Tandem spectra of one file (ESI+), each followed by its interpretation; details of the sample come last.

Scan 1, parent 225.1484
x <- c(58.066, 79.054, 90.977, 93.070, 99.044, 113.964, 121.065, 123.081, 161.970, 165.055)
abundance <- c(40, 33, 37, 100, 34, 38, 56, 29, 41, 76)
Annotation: Likely formula C13H20O3 ([M+H]+, ion C13H21O3+). Observed at 25 s.
Fragment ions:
- 123.081: C8H11O+ (loss of C5H10O2)
- 121.065: C8H9O+ (loss of C5H12O2)
- 99.044: C5H7O2+ (loss of C8H14O)
- 93.070: C7H9+ (loss of C6H12O3)
- 79.054: C6H7+ (loss of C7H14O3)

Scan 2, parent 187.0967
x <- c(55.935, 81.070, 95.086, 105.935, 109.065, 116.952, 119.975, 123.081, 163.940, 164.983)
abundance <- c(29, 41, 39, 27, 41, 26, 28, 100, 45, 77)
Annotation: Likely formula C9H14O4 ([M+H]+, ion C9H15O4+). Observed at 77 s.
Fragment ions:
- 123.081: C8H11O+ (loss of CH2O2 + H2O)
- 109.065: C7H9O+ (loss of C2H6O3)
- 95.086: C7H11+ (loss of C2H4O4)
- 81.070: C6H9+ (loss of C3H6O4)

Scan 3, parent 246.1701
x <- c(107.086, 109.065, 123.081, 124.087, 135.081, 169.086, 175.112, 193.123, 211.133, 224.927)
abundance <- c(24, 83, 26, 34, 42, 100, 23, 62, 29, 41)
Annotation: Composition C12H24NO4+; not identified further. Observed at 182 s.
Fragment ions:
- 211.133: C12H19O3+ (loss of H2O + NH3)
- 193.123: C12H17O2+ (loss of 2 H2O + NH3)
- 175.112: C12H15O+ (loss of H9NO3)
- 169.086: C9H13O3+ (loss of C3H11NO)
- 135.081: C9H11O+ (loss of C3H13NO3)
- 123.081: C8H11O+ (loss of C4H13NO3)
- 109.065: C7H9O+ (loss of C5H15NO3)
- 107.086: C8H11+ (loss of C4H13NO4)

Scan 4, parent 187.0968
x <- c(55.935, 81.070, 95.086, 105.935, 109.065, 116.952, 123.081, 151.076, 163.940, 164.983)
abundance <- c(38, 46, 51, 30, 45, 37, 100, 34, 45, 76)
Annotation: Composition C9H15O4+; not identified further. Observed at 43 s.
Fragment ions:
- 151.076: C9H11O2+ (loss of 2 H2O)
- 123.081: C8H11O+ (loss of CH2O2 + H2O)
- 109.065: C7H9O+ (loss of C2H6O3)
- 95.086: C7H11+ (loss of C2H4O4)
- 81.070: C6H9+ (loss of C3H6O4)

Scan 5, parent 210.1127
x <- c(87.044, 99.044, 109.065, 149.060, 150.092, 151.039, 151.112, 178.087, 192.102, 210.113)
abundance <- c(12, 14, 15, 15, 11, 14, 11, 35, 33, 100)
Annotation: Composition C11H16NO3+; not identified further. Observed at 151 s.
Fragment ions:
- 210.113: C11H16NO3+ (precursor)
- 192.102: C11H14NO2+ (loss of H2O)
- 178.087: C10H12NO2+ (loss of CH4O)
- 151.112: C10H15O+ (loss of CHNO2)
- 151.039: C8H7O3+ (loss of C3H9N)
- 150.092: C9H12NO+ (loss of C2H4O2)
- 149.060: C9H9O2+ (loss of C2H7NO)
- 109.065: C7H9O+ (loss of C4H7NO2)
- 99.044: C5H7O2+ (loss of C6H9NO)
- 87.044: C4H7O2+ (loss of C7H9NO)
Candidates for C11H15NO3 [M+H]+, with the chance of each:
- CN1C(=O)C2(C)C3CCC(O3)C2(C)C1=O (0.26)
- none of these (0.74)

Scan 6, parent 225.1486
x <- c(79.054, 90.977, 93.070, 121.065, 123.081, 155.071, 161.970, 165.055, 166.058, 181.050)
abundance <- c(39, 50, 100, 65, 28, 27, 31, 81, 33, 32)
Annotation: Likely formula C13H20O3 ([M+H]+, ion C13H21O3+). Observed at 98 s.
Fragment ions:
- 155.071: C8H11O3+ (loss of C5H10)
- 123.081: C8H11O+ (loss of C5H10O2)
- 121.065: C8H9O+ (loss of C5H12O2)
- 93.070: C7H9+ (loss of C6H12O3)
- 79.054: C6H7+ (loss of C7H14O3)

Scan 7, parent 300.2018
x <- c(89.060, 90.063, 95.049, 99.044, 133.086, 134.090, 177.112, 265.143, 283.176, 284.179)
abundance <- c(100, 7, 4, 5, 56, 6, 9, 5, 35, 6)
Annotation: Best structure, with high confidence: Hexaethylene glycol, OCCOCCOCCOCCOCCOCCO (C12H26O7, [M+NH4]+). Likely class: Organooxygen compounds. Observed at 117 s.
Fragment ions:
- 283.176: C12H27O7+ (loss of NH3)
- 133.086: C6H13O3+ (piece *CCOCCOCCO)
- 99.044: C5H7O2+
- 89.060: C4H9O2+ (piece *CCOCCO)
Candidates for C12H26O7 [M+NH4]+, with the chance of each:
- Hexaethylene glycol, OCCOCCOCCOCCOCCOCCO (0.90)
- none of these (0.10)

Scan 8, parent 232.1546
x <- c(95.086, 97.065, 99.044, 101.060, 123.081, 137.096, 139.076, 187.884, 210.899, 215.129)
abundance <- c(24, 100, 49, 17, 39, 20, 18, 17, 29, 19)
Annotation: Composition C11H22NO4+; not identified further. Observed at 190 s.
Fragment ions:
- 215.129: C11H19O4+ (loss of NH3)
- 139.076: C8H11O2+ (loss of C3H11NO2)
- 137.096: C9H13O+ (loss of C2H9NO3)
- 123.081: C8H11O+ (loss of C3H11NO3)
- 101.060: C5H9O2+ (loss of C6H13NO2)
- 99.044: C5H7O2+ (loss of C6H15NO2)
- 97.065: C6H9O+ (loss of C5H13NO3)
- 95.086: C7H11+ (loss of C4H11NO4)

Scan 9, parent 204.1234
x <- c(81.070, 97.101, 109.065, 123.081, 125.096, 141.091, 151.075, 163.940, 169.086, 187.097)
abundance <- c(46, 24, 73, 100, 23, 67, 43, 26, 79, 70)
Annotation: Composition C9H18NO4+; not identified further. Observed at 28 s.
Fragment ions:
- 187.097: C9H15O4+ (loss of NH3)
- 169.086: C9H13O3+ (loss of H2O + NH3)
- 151.075: C9H11O2+ (loss of 2 H2O + NH3)
- 141.091: C8H13O2+ (loss of CH5NO2)
- 125.096: C8H13O+ (loss of CH5NO3)
- 123.081: C8H11O+ (loss of CH7NO3)
- 109.065: C7H9O+ (loss of C2H9NO3)
- 97.101: C7H13+ (loss of C2H5NO4)
- 81.070: C6H9+ (loss of C3H9NO4)

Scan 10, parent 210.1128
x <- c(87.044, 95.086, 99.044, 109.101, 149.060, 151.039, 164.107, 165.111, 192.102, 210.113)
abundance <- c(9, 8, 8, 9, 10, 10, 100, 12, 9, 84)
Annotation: Likely formula C11H15NO3 ([M+H]+, ion C11H16NO3+). Observed at 20 s.
Fragment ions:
- 210.113: C11H16NO3+ (precursor)
- 192.102: C11H14NO2+ (loss of H2O)
- 164.107: C10H14NO+ (loss of CH2O2)
- 151.039: C8H7O3+ (loss of C3H9N)
- 149.060: C9H9O2+ (loss of C2H7NO)
- 109.101: C8H13+ (loss of C3H3NO3)
- 99.044: C5H7O2+ (loss of C6H9NO)
- 95.086: C7H11+ (loss of C4H5NO3)
- 87.044: C4H7O2+ (loss of C7H9NO)

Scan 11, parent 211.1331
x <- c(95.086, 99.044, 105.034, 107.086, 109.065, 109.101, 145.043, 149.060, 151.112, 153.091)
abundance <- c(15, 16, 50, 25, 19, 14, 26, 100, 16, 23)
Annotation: Composition C12H19O3+; not identified further. Observed at 193 s.
Fragment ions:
- 153.091: C9H13O2+ (loss of C3H6O)
- 151.112: C10H15O+ (loss of C2H4O2)
- 149.060: C9H9O2+ (loss of C3H10O)
- 109.101: C8H13+ (loss of C4H6O3)
- 109.065: C7H9O+ (loss of C5H10O2)
- 107.086: C8H11+ (loss of C4H8O3)
- 105.034: C7H5O+ (loss of C5H14O2)
- 99.044: C5H7O2+ (loss of C7H12O)
- 95.086: C7H11+ (loss of C5H8O3)

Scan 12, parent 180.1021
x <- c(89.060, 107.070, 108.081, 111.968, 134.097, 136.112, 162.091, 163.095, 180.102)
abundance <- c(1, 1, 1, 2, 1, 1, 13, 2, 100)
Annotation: Likely formula C10H13NO2 ([M+H]+, ion C10H14NO2+). Observed at 165 s.
Fragment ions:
- 180.102: C10H14NO2+ (precursor)
- 162.091: C10H12NO+ (loss of H2O)
- 136.112: C9H14N+ (loss of CO2)
- 134.097: C9H12N+ (loss of CH2O2)
- 108.081: C7H10N+ (loss of C3H4O2)

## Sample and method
Instrument: Q Exactive
Study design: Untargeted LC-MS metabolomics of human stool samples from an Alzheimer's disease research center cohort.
Run type: pooled QC
Dataset: U19 Stanford ADRC Samples
Tags: metabolomics, stool samples
